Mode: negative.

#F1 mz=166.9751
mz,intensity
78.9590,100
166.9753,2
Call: Composition C3H4O6P-; not identified further. This ion alone may not settle the call. It comes off at 9.0 min. CE 57.
Peaks: 78.9590 O3P- (loss of C3H4O3); 166.9753 C3H4O6P- (precursor)

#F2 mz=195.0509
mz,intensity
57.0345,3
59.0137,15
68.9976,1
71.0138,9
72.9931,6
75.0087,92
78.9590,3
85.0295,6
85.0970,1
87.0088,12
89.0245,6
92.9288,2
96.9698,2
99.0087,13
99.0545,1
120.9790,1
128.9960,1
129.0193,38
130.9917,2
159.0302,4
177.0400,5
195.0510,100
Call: Level 3: C6H12O7 | [M-H]- | Gluconic acid or isomer | O=C(O)C(O)C(O)C(O)C(O)CO Regioisomers cannot be ruled out by MS2. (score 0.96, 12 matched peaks). It comes off at 9.1 min. CE 57.
Peaks: 57.0345 C3H5O-; 59.0137 C2H3O2-; 71.0138 C3H3O2-; 72.9931 C2HO3-; 75.0087 C2H3O3-; 85.0295 C4H5O2-; 87.0088 C3H3O3-; 89.0245 C3H5O3-; 99.0087 C4H3O3- (loss of C2H8O4); 129.0193 C5H5O4- (loss of CH6O3); 159.0302 C6H7O5- (loss of 2 H2O); 177.0400 C6H9O6- (loss of H2O); 195.0510 C6H11O7- (precursor)

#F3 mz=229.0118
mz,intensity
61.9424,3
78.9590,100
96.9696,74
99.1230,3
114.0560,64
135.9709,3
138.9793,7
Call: C5H10O8P-; most likely C5H11O8P as [M-H]-. No structure assigned. It comes off at 9.1 min. CE 57.
Peaks: 78.9590 O3P-; 96.9696 H2O4P-; 138.9793 C2H4O5P- (loss of C3H6O3)
Chance of each structure for C5H11O8P [M-H]-: Ribose-5-phosphate, O=CC(O)C(O)C(O)COP(=O)(O)O (0.36); Ribose 5-phosphate, O=P(O)(O)OCC1OC(O)C(O)C1O (0.11); not listed (0.53)

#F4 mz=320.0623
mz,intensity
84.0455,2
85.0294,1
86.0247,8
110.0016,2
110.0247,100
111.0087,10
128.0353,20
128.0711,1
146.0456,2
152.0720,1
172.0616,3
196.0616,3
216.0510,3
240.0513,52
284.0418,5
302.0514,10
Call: Composition C11H14NO10-; not identified further. Likely class: Carboxylic acids and derivatives. It comes off at 9.1 min. CE 57.
Peaks: 86.0247 C3H4NO2-; 110.0247 C5H4NO2-; 111.0087 C5H3O3-; 128.0353 C5H6NO3-; 240.0513 C10H10NO6- (loss of CH4O4); 284.0418 C11H10NO8- (loss of 2 H2O); 302.0514 C11H12NO9- (loss of H2O)

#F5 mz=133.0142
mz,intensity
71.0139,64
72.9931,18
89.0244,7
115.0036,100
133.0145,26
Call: Composition C4H5O5-; not identified further. Likely class: Hydroxy acids and derivatives. It comes off at 9.1 min. CE 57.
Peaks: 71.0139 C3H3O2- (loss of CH2O3); 72.9931 C2HO3- (loss of C2H4O2); 89.0244 C3H5O3- (loss of CO2); 115.0036 C4H3O4- (loss of H2O); 133.0145 C4H5O5- (precursor)

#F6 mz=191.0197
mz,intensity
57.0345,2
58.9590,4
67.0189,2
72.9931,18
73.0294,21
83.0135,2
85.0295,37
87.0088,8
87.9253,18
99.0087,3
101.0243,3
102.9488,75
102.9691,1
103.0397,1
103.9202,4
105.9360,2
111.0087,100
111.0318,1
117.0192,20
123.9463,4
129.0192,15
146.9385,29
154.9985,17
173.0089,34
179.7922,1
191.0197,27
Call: C6H7O7-; most likely C6H8O7 as [M-H]-. No structure assigned. Likely class: Carboxylic acids and derivatives. It comes off at 9.1 min. CE 57.
Peaks: 72.9931 C2HO3-; 73.0294 C3H5O2-; 85.0295 C4H5O2-; 87.0088 C3H3O3-; 111.0087 C5H3O3- (loss of CH4O4); 117.0192 C4H5O4- (loss of C2H2O3); 129.0192 C5H5O4- (loss of CH2O3); 173.0089 C6H5O6- (loss of H2O); 191.0197 C6H7O7- (precursor)
Chance of each structure for C6H8O7 [M-H]-: Citric acid, O=C(O)CC(O)(CC(=O)O)C(=O)O (0.28); Isocitric acid, O=C(O)CC(C(=O)O)C(O)C(=O)O (0.14); 2-(dioxiran-3-ylmethyl)-2-hydroxybutanedioic acid, O=C(O)CC(O)(CC1OO1)C(=O)O (0.03); not listed (0.55)

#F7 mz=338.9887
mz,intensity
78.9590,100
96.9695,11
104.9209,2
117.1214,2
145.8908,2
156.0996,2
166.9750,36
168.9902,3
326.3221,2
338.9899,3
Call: C6H13O12P2-; most likely C6H14O12P2 as [M-H]-. No structure assigned. Likely class: Organooxygen compounds. It comes off at 9.1 min. CE 57.
Peaks: 78.9590 O3P-; 96.9695 H2O4P-; 166.9750 C3H4O6P-; 338.9899 C6H13O12P2- (precursor)
Chance of each structure for C6H14O12P2 [M-H]-: 1,6-di-O-phosphono-fructose, O=C(COP(=O)(O)O)C(O)C(O)C(O)COP(=O)(O)O (0.11); Fosfructose, O=P(O)(O)OCC1OC(O)(COP(=O)(O)O)C(O)C1O (0.08); Fructose 2,6-bisphosphate, O=P(O)(O)OCC1OC(CO)(OP(=O)(O)O)C(O)C1O (0.05); Glucose-1,6-diphosphate, O=P(O)(O)OCC1OC(OP(=O)(O)O)C(O)C(O)C1O (0.04); not listed (0.72)

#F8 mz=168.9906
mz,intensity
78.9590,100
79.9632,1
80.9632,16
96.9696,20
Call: Composition C3H6O6P-; not identified further. It comes off at 9.1 min. CE 57.
Peaks: 78.9590 O3P- (loss of C3H6O3); 96.9696 H2O4P- (loss of C3H4O2)

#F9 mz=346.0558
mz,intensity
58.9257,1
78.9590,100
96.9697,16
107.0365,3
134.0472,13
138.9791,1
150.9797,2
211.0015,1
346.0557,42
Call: Neutral formula C10H14N5O7P ([M-H]-); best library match adenosine 5'-monophosphate, SMILES Nc1ncnc2c1ncn2C1OC(COP(=O)(O)O)C(O)C1O. Alternative with the same formula: 3'-AMP (Nc1ncnc2c1ncn2C1OC(CO)C(OP(=O)(O)O)C1O). Belongs to Nucleosides, nucleotides, and analogues > Purine nucleotides. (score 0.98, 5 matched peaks). It comes off at 9.1 min. CE 57.
Peaks: 78.9590 O3P-; 96.9697 H2O4P-; 107.0365 C4H3N4-; 134.0472 C5H4N5-; 150.9797 C3H4O5P-; 346.0557 C10H13N5O7P- (precursor)

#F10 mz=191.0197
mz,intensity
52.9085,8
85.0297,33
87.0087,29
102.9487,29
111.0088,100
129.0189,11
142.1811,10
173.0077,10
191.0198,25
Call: Citric acid, C6H8O7, [M-H]-, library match (level 2). SMILES O=C(O)CC(O)(CC(=O)O)C(=O)O Regioisomers cannot be ruled out by MS2. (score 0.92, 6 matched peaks). It comes off at 9.2 min. CE 57.
Peaks: 85.0297 C4H5O2-; 87.0087 C3H3O3-; 111.0088 C5H3O3- (loss of CH4O4); 129.0189 C5H5O4- (loss of CH2O3); 191.0198 C6H7O7- (precursor)

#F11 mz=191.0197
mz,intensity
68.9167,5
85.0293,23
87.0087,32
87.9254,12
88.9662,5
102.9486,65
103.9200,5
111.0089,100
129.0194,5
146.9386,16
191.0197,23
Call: C6H8O7, seen as [M-H]-. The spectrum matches Citric acid, O=C(O)CC(O)(CC(=O)O)C(=O)O (MSI level 2). Compound class: Carboxylic acids and derivatives. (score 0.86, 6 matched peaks). It comes off at 9.2 min. CE 57.
Peaks: 85.0293 C4H5O2-; 87.0087 C3H3O3-; 111.0089 C5H3O3- (loss of CH4O4); 129.0194 C5H5O4- (loss of CH2O3); 191.0197 C6H7O7- (precursor)

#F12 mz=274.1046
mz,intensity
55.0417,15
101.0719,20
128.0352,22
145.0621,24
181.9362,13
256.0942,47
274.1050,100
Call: Composition C10H16N3O6-; not identified further. Likely class: Carboxylic acids and derivatives. It comes off at 9.3 min. CE 57.
Peaks: 101.0719 C4H9N2O-; 128.0352 C5H6NO3-; 145.0621 C5H9N2O3-; 256.0942 C10H14N3O5- (loss of H2O); 274.1050 C10H16N3O6- (precursor)

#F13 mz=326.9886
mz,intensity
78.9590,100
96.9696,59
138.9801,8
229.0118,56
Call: Composition C5H13O12P2-; not identified further. It comes off at 9.3 min. CE 57.
Peaks: 78.9590 O3P-; 96.9696 H2O4P-; 138.9801 C2H4O5P-; 229.0118 C5H10O8P- (loss of H3PO4)

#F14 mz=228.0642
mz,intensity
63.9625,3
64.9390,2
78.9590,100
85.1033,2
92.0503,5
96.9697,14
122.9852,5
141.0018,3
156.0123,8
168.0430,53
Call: Composition C6H15NO6P-; not identified further. It comes off at 9.3 min. CE 57.
Peaks: 78.9590 O3P-; 92.0503 C6H6N-; 96.9697 H2O4P-; 122.9852 C2H4O4P-; 168.0430 C4H11NO4P- (loss of C2H4O2)

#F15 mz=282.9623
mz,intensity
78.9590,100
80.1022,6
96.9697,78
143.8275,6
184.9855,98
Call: Composition C3H9O11P2-; not identified further. This ion alone may not settle the call. It comes off at 9.3 min. CE 57.
Peaks: 78.9590 O3P-; 96.9697 H2O4P-; 184.9855 C3H6O7P- (loss of H3PO4)

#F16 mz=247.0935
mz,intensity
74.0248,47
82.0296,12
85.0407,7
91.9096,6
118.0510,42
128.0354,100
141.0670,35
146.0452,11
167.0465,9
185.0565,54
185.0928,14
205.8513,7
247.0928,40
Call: Composition C9H15N2O6-; not identified further. Likely class: Carboxylic acids and derivatives. It comes off at 9.4 min. CE 57.
Peaks: 74.0248 C2H4NO2-; 82.0296 C4H4NO-; 85.0407 C3H5N2O-; 118.0510 C4H8NO3-; 128.0354 C5H6NO3-; 141.0670 C6H9N2O2-; 146.0452 C5H8NO4-; 167.0465 C7H7N2O3- (loss of C2H8O3); 185.0565 C7H9N2O4- (loss of C2H6O2); 185.0928 C8H13N2O3- (loss of CH2O3); 247.0928 C9H15N2O6- (precursor)

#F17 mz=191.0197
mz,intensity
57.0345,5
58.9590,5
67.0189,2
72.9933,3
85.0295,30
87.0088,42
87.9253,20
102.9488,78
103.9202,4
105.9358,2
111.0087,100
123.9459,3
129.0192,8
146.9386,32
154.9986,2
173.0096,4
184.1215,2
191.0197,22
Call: [M-H]- of Citric acid (C6H8O7); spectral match. C(=O)(O)CC(O)(CC(=O)O)C(=O)O. Compound class: Organic acids and derivatives / Carboxylic acids and derivatives. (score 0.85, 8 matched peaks). It comes off at 9.4 min. CE 57.
Peaks: 57.0345 C3H5O-; 85.0295 C4H5O2-; 87.0088 C3H3O3-; 111.0087 C5H3O3- (loss of CH4O4); 129.0192 C5H5O4- (loss of CH2O3); 173.0096 C6H5O6- (loss of H2O); 191.0197 C6H7O7- (precursor)

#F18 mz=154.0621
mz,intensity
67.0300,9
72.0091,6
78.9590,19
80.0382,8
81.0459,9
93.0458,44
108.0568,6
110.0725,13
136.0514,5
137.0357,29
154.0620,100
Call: Level 2: histidine | C6H9N3O2 | [M-H]- | NC(Cc1cnc[nH]1)C(=O)O. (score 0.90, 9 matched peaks). It comes off at 9.4 min. CE 57.
Peaks: 67.0300 C3H3N2- (loss of C3H5NO2); 72.0091 C2H2NO2- (loss of C4H6N2); 80.0382 C4H4N2-•; 81.0459 C4H5N2- (loss of C2H3NO2); 93.0458 C5H5N2- (loss of CH3NO2); 108.0568 C5H6N3- (loss of CH2O2); 110.0725 C5H8N3- (loss of CO2); 136.0514 C6H6N3O- (loss of H2O); 137.0357 C6H5N2O2- (loss of NH3); 154.0620 C6H8N3O2- (precursor)

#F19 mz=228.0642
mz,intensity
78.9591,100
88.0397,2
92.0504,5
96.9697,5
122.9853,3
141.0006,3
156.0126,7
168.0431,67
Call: Composition C6H15NO6P-; not identified further. It comes off at 9.4 min. CE 57.
Peaks: 78.9591 O3P-; 92.0504 C6H6N-; 96.9697 H2O4P-; 168.0431 C4H11NO4P- (loss of C2H4O2)

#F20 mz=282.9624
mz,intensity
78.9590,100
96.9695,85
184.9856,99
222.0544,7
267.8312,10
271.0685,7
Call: Composition C3H9O11P2-; not identified further. This ion alone may not settle the call. It comes off at 9.4 min. CE 57.
Peaks: 78.9590 O3P-; 96.9695 H2O4P-; 184.9856 C3H6O7P- (loss of H3PO4)

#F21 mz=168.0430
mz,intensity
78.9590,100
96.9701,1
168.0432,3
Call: C4H11NO4P-; most likely C4H12NO4P as [M-H]-. No structure assigned. It comes off at 9.4 min. CE 57.
Peaks: 78.9590 O3P- (loss of C4H11NO); 168.0432 C4H11NO4P- (precursor)
Chance of each structure for C4H12NO4P [M-H]-: Demanyl phosphate, CN(C)CCOP(=O)(O)O (0.46); 2-(ethylamino)ethyl dihydrogen phosphate, CCNCCOP(=O)(O)O (0.09); (2-amino-2-methylpropyl) dihydrogen phosphate, CC(C)(N)COP(=O)(O)O (0.03); not listed (0.42)

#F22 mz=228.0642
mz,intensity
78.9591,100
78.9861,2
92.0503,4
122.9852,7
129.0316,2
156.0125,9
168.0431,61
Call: Composition C6H15NO6P-; not identified further. It comes off at 9.5 min. CE 57.
Peaks: 78.9591 O3P-; 92.0503 C6H6N-; 122.9852 C2H4O4P-; 168.0431 C4H11NO4P- (loss of C2H4O2)

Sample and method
Organism or sample type: Homo sapiens
Mass spectrometer: Thermo Q Exactive HF hybrid Orbitrap
Study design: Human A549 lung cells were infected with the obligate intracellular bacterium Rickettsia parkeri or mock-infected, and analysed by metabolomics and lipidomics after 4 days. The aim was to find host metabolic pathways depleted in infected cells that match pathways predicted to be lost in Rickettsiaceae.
Sample metadata: strain: A549; material: A549 cells; treatment: mock infection (DMEM only); time: 4 days; genotype: Human
Dataset: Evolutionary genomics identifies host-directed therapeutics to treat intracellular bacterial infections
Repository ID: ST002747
